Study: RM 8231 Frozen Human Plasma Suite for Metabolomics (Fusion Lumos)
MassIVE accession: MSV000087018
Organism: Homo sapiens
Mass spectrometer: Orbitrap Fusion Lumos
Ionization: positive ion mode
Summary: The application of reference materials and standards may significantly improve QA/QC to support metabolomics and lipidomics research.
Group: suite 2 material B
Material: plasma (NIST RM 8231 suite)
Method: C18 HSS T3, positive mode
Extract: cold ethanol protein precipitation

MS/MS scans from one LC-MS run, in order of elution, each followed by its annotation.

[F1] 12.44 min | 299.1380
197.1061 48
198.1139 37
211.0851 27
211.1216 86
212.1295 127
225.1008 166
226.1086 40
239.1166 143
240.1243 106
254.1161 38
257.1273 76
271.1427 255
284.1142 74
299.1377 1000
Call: C17H19N2O3+; most likely C17H18N2O3 as [M+H]+. No structure assigned. Estimated probability 0.80.
Fragment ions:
- 197.1061 C13H13N2+
- 198.1139 C13H14N2+•
- 211.0851 C13H11N2O+
- 211.1216 C14H15N2+
- 212.1295 C14H16N2+•
- 225.1008 C14H13N2O+
- 226.1086 C14H14N2O+•
- 239.1166 C15H15N2O+
- 240.1243 C15H16N2O+•
- 254.1161 C16H16NO2+
- 257.1273 C15H17N2O2+
- 271.1427 C16H19N2O2+
- 284.1142 C16H16N2O3+•
- 299.1377 C17H19N2O3+ precursor

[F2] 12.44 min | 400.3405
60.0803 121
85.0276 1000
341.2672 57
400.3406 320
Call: The ion is C23H46NO4+. Likely class: Fatty Acyls. Estimated probability 1.00.
Fragment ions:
- 60.0803 C3H10N+
- 85.0276 C4H5O2+
- 341.2672 C20H37O4+
- 400.3406 C23H46NO4+ precursor

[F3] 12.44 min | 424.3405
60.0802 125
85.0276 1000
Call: The ion is C25H46NO4+. Estimated probability 1.00.
Fragment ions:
- 60.0802 C3H10N+
- 85.0276 C4H5O2+

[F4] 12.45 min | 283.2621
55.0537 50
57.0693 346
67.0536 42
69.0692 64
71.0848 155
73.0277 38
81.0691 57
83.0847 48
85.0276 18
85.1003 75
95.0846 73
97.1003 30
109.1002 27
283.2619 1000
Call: The ion is C18H35O2+. Estimated probability 1.00.
Fragment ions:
- 55.0537 C4H7+
- 57.0693 C4H9+
- 67.0536 C5H7+
- 69.0692 C5H9+
- 71.0848 C5H11+
- 73.0277 C3H5O2+
- 81.0691 C6H9+
- 83.0847 C6H11+
- 85.0276 C4H5O2+
- 85.1003 C6H13+
- 95.0846 C7H11+
- 97.1003 C7H13+
- 109.1002 C8H13+
- 283.2619 C18H35O2+ precursor

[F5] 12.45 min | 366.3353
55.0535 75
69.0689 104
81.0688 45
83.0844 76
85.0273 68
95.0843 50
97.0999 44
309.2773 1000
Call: The ion is C23H44NO2+. Estimated probability 1.00.
Fragment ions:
- 55.0535 C4H7+
- 69.0689 C5H9+
- 81.0688 C6H9+
- 83.0844 C6H11+
- 85.0273 C4H5O2+
- 95.0843 C7H11+
- 97.0999 C7H13+
- 309.2773 C20H37O2+

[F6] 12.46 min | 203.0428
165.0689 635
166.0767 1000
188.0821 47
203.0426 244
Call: No confident match or formula.

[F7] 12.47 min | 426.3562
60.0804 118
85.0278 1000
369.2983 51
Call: The ion is C25H48NO4+. Estimated probability 1.00.
Fragment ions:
- 60.0804 C3H10N+
- 85.0278 C4H5O2+
- 369.2983 C22H41O4+

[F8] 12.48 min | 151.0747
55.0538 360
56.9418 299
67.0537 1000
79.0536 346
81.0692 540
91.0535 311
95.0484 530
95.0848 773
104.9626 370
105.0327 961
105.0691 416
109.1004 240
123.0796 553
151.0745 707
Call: The ion is C9H11O2+. Estimated probability 0.99.
Fragment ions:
- 55.0538 C4H7+
- 67.0537 C5H7+
- 79.0536 C6H7+
- 81.0692 C6H9+
- 91.0535 C7H7+
- 95.0484 C6H7O+
- 95.0848 C7H11+
- 105.0327 C7H5O+
- 105.0691 C8H9+
- 123.0796 C8H11O+
- 151.0745 C9H11O2+ precursor

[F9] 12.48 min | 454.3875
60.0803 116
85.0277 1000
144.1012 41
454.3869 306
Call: Fragments are those of a acylcarnitine. Mass fits CAR 20:1, C27H51NO4, as [M+H]+.
Fragment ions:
- 60.0803 C3H10N+
- 85.0277 C4H5O2+
- 144.1012 C7H14NO2+
- 454.3869 C27H52NO4+ precursor

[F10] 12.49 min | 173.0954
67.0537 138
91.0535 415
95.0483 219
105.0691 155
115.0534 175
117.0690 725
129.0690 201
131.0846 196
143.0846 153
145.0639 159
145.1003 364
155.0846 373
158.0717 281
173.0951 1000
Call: The ion is C12H13O+. Estimated probability 1.00.
Fragment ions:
- 67.0537 C5H7+
- 91.0535 C7H7+
- 95.0483 C6H7O+
- 105.0691 C8H9+
- 115.0534 C9H7+
- 117.0690 C9H9+
- 129.0690 C10H9+
- 131.0846 C10H11+
- 143.0846 C11H11+
- 145.0639 C10H9O+
- 145.1003 C11H13+
- 155.0846 C12H11+
- 158.0717 C11H10O+•
- 173.0951 C12H13O+ precursor

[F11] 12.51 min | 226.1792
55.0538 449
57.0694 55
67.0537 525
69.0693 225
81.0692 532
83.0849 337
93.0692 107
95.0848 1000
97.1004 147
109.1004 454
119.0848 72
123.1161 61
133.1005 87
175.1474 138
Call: The ion is C13H24NO2+. Estimated probability 0.94.
Fragment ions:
- 55.0538 C4H7+
- 57.0694 C4H9+
- 67.0537 C5H7+
- 69.0693 C5H9+
- 81.0692 C6H9+
- 83.0849 C6H11+
- 93.0692 C7H9+
- 95.0848 C7H11+
- 97.1004 C7H13+
- 109.1004 C8H13+
- 119.0848 C9H11+
- 123.1161 C9H15+
- 133.1005 C10H13+

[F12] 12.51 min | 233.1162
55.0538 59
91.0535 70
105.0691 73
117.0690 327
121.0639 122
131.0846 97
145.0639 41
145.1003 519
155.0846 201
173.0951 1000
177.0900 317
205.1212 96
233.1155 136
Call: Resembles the [M+H-H2O]+ spectrum of Ibuprofen carboxy acid (CC(Cc1ccc(C(C)C(=O)O)cc1)C(=O)O, m/z 219.1016); the precursor differs by +CH2. That gives C14H17O3+. Suggests one more CH2 (methylated form or homolog). The formula is firmer than the structure.
Fragment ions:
- 91.0535 C7H7+
- 105.0691 C8H9+
- 117.0690 C9H9+
- 121.0639 C8H9O+
- 131.0846 C10H11+
- 145.0639 C10H9O+
- 145.1003 C11H13+
- 155.0846 C12H11+
- 173.0951 C12H13O+
- 177.0900 C11H13O2+
- 205.1212 C13H17O2+
- 233.1155 C14H17O3+ precursor

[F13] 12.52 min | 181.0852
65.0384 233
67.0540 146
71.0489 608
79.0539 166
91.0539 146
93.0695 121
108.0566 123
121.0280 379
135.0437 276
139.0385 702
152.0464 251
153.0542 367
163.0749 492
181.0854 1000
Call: The ion is C10H13O3+. May be an in-source fragment. Estimated probability 1.00.
Fragment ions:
- 65.0384 C5H5+
- 67.0540 C5H7+
- 71.0489 C4H7O+
- 79.0539 C6H7+
- 91.0539 C7H7+
- 93.0695 C7H9+
- 108.0566 C7H8O+•
- 121.0280 C7H5O2+
- 135.0437 C8H7O2+
- 139.0385 C7H7O3+
- 152.0464 C8H8O3+•
- 153.0542 C8H9O3+
- 163.0749 C10H11O2+
- 181.0854 C10H13O3+ precursor

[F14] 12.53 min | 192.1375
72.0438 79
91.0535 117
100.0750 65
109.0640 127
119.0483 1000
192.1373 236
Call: The ion is C12H18NO+. Estimated probability 1.00.
Fragment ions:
- 72.0438 C3H6NO+
- 91.0535 C7H7+
- 100.0750 C5H10NO+
- 109.0640 C7H9O+
- 119.0483 C8H7O+
- 192.1373 C12H18NO+ precursor

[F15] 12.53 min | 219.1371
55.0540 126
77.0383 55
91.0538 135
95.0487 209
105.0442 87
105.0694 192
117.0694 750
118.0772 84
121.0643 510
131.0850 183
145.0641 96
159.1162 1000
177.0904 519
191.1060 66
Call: The ion is C14H19O2+. Estimated probability 1.00.
Fragment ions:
- 55.0540 C4H7+
- 77.0383 C6H5+
- 91.0538 C7H7+
- 95.0487 C6H7O+
- 105.0694 C8H9+
- 117.0694 C9H9+
- 121.0643 C8H9O+
- 131.0850 C10H11+
- 145.0641 C10H9O+
- 159.1162 C12H15+
- 177.0904 C11H13O2+
- 191.1060 C12H15O2+

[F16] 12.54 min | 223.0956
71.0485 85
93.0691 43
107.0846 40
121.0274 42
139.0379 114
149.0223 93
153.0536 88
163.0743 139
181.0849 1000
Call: The ion is C12H15O4+. Likely class: Fatty Acyls. Estimated probability 1.00.
Fragment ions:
- 71.0485 C4H7O+
- 93.0691 C7H9+
- 107.0846 C8H11+
- 121.0274 C7H5O2+
- 139.0379 C7H7O3+
- 149.0223 C8H5O3+
- 153.0536 C8H9O3+
- 163.0743 C10H11O2+
- 181.0849 C10H13O3+

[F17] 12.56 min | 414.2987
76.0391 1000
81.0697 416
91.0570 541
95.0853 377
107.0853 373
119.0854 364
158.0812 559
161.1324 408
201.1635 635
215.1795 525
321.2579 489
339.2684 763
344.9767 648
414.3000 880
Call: [M+H-2H2O]+ of Glycoursodeoxycholic acid (C26H43NO5); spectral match. CC(CCC(=O)NCC(=O)O)C1CCC2C3C(O)CC4CC(O)CCC4(C)C3CCC12C Alternative with the same formula: glycodeoxycholic acid (CC(CCC(=O)NCC(=O)O)C1CCC2C3CCC4CC(O)CCC4(C)C3CC(O)C12C).
Fragment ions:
- 76.0391 C2H6NO2+
- 81.0697 C6H9+
- 95.0853 C7H11+
- 107.0853 C8H11+
- 119.0854 C9H11+
- 414.3000 C26H40NO3+ precursor

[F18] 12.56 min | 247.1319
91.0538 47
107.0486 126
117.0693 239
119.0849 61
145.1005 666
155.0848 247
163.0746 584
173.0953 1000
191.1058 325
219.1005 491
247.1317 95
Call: The ion is C15H19O3+. Estimated probability 1.00.
Fragment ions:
- 91.0538 C7H7+
- 107.0486 C7H7O+
- 117.0693 C9H9+
- 119.0849 C9H11+
- 145.1005 C11H13+
- 155.0848 C12H11+
- 163.0746 C10H11O2+
- 173.0953 C12H13O+
- 191.1058 C12H15O2+
- 219.1005 C13H15O3+
- 247.1317 C15H19O3+ precursor

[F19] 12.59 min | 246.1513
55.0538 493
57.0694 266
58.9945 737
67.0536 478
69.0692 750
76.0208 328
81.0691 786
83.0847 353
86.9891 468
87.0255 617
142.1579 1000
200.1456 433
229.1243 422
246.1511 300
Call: The ion is C12H24NO2S+. Estimated probability 1.00.
Fragment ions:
- 55.0538 C4H7+
- 57.0694 C4H9+
- 58.9945 C2H3S+
- 67.0536 C5H7+
- 69.0692 C5H9+
- 76.0208 C2H6NS+
- 81.0691 C6H9+
- 83.0847 C6H11+
- 86.9891 C3H3OS+
- 87.0255 C4H7S+
- 142.1579 C9H20N+
- 200.1456 C11H22NS+
- 229.1243 C12H21O2S+
- 246.1511 C12H24NO2S+ precursor

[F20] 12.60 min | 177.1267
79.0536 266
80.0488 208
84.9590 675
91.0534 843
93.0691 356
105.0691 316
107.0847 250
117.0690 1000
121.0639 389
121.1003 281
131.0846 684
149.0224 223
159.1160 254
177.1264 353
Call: The ion is C12H17O+. Estimated probability 1.00.
Fragment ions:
- 79.0536 C6H7+
- 91.0534 C7H7+
- 93.0691 C7H9+
- 105.0691 C8H9+
- 107.0847 C8H11+
- 117.0690 C9H9+
- 121.0639 C8H9O+
- 121.1003 C9H13+
- 131.0846 C10H11+
- 159.1160 C12H15+
- 177.1264 C12H17O+ precursor

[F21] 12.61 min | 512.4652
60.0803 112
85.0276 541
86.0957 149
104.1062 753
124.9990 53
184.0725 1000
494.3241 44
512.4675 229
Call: Fragments are those of a acylcarnitine. Mass fits CAR 24:0, C31H61NO4, as [M+H]+.
Fragment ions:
- 60.0803 C3H10N+
- 85.0276 C4H5O2+
- 86.0957 C5H12N+
- 104.1062 C5H14NO+
- 512.4675 C31H62NO4+ precursor

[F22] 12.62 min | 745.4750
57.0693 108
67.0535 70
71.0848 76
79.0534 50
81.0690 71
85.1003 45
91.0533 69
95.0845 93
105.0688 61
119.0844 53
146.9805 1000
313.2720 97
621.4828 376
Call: The ion is C41H71NaO8P+. This ion alone may not settle the call. Estimated probability 0.97.
Fragment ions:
- 57.0693 C4H9+
- 67.0535 C5H7+
- 71.0848 C5H11+
- 79.0534 C6H7+
- 81.0690 C6H9+
- 85.1003 C6H13+
- 91.0533 C7H7+
- 95.0845 C7H11+
- 105.0688 C8H9+
- 119.0844 C9H11+
- 146.9805 C2H5NaO4P+
- 313.2720 C19H37O3+

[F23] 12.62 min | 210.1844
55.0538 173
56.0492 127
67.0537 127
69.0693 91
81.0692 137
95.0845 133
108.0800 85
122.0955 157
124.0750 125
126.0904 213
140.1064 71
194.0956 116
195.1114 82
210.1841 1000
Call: The ion is C13H24NO+. Estimated probability 0.98.
Fragment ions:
- 55.0538 C4H7+
- 56.0492 C3H6N+
- 67.0537 C5H7+
- 69.0693 C5H9+
- 81.0692 C6H9+
- 95.0845 C7H11+
- 108.0800 C7H10N+
- 122.0955 C8H12N+
- 124.0750 C7H10NO+
- 126.0904 C7H12NO+
- 140.1064 C8H14NO+
- 210.1841 C13H24NO+ precursor

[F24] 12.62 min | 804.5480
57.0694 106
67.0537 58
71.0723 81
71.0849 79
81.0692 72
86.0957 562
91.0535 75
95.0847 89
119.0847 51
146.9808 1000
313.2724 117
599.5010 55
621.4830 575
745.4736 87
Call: C44H80NNaO8P+; most likely C44H80NO8P as [M+Na]+. No structure assigned. Likely class: Glycerophospholipids. Estimated probability 0.92.
Fragment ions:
- 57.0694 C4H9+
- 67.0537 C5H7+
- 71.0849 C5H11+
- 81.0692 C6H9+
- 86.0957 C5H12N+
- 91.0535 C7H7+
- 95.0847 C7H11+
- 119.0847 C9H11+
- 146.9808 C2H5NaO4P+
- 313.2724 C19H37O3+
- 621.4830 C41H65O4+
- 745.4736 C41H71NaO8P+

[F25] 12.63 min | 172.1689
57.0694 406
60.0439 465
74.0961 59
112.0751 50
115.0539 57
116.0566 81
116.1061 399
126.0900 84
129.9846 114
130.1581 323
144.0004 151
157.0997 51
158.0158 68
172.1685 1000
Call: C10H22NO+; most likely C10H21NO as [M+H]+. No structure assigned. Estimated probability 0.99.
Possible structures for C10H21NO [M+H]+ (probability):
- N,N-Dibutylacetamide, CCCCN(CCCC)C(C)=O 0.27
- CCC(C)CCCCNC(C)=O (in silico) 0.03
- something else 0.70
Fragment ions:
- 57.0694 C4H9+
- 60.0439 C2H6NO+
- 74.0961 C4H12N+
- 116.1061 C6H14NO+
- 130.1581 C8H20N+
- 172.1685 C10H22NO+ precursor

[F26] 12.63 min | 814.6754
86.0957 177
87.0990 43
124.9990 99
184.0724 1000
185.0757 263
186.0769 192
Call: Unassigned.

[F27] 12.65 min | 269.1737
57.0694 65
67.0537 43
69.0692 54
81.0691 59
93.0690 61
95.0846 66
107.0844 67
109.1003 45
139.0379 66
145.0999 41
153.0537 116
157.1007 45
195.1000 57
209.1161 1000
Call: C15H25O4+; most likely C15H24O4 as [M+H]+. No structure assigned. Estimated probability 0.91.
Fragment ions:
- 57.0694 C4H9+
- 67.0537 C5H7+
- 69.0692 C5H9+
- 81.0691 C6H9+
- 93.0690 C7H9+
- 95.0846 C7H11+
- 107.0844 C8H11+
- 109.1003 C8H13+
- 139.0379 C7H7O3+
- 145.0999 C11H13+
- 153.0537 C8H9O3+
- 157.1007 C12H13+
- 195.1000 C11H15O3+
- 209.1161 C12H17O3+

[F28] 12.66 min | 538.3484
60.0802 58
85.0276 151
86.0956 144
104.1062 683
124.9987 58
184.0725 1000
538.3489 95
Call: Lipid LPC 18:1;O (C26H52NO8P, [M+H]+); chains and positions are not fixed. Estimated probability 0.91.
Fragment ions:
- 60.0802 C3H10N+
- 85.0276 C4H5O2+
- 86.0956 C5H12N+
- 104.1062 C5H14NO+
- 124.9987 C2H6O4P+
- 184.0725 C5H15NO4P+
- 538.3489 C26H53NO8P+ precursor

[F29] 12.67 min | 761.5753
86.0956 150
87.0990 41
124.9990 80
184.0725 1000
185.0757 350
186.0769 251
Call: Unassigned.

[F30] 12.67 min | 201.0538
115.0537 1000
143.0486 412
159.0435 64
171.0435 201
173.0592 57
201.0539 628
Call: The ion is C12H9O3+. Estimated probability 1.00.
Possible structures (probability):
- Piperic Acid, O=C(O)C=CC=Cc1ccc2c(c1)OCO2 as [M+H-H2O]+ 0.30
- 4-(1,3-benzodioxol-5-ylmethylidene)cyclobut-2-en-1-one, O=C1C=CC1=Cc1ccc2c(c1)OCO2 as [M+H]+ 0.03
- something else 0.67
Fragment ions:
- 115.0537 C9H7+
- 143.0486 C10H7O+
- 159.0435 C10H7O2+
- 171.0435 C11H7O2+
- 173.0592 C11H9O2+
- 201.0539 C12H9O3+ precursor

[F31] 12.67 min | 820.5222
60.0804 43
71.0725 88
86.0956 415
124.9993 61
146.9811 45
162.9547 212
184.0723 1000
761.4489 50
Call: No annotation.

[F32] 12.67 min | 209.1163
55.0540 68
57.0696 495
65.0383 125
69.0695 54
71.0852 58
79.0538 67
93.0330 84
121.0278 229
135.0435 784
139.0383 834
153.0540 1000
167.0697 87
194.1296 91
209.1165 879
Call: The ion is C12H17O3+. Estimated probability 0.99.
Fragment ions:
- 55.0540 C4H7+
- 57.0696 C4H9+
- 65.0383 C5H5+
- 69.0695 C5H9+
- 71.0852 C5H11+
- 79.0538 C6H7+
- 93.0330 C6H5O+
- 121.0278 C7H5O2+
- 135.0435 C8H7O2+
- 139.0383 C7H7O3+
- 153.0540 C8H9O3+
- 167.0697 C9H11O3+
- 209.1165 C12H17O3+ precursor

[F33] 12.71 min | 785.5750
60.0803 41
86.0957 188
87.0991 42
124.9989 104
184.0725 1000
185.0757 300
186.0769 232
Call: Unknown.
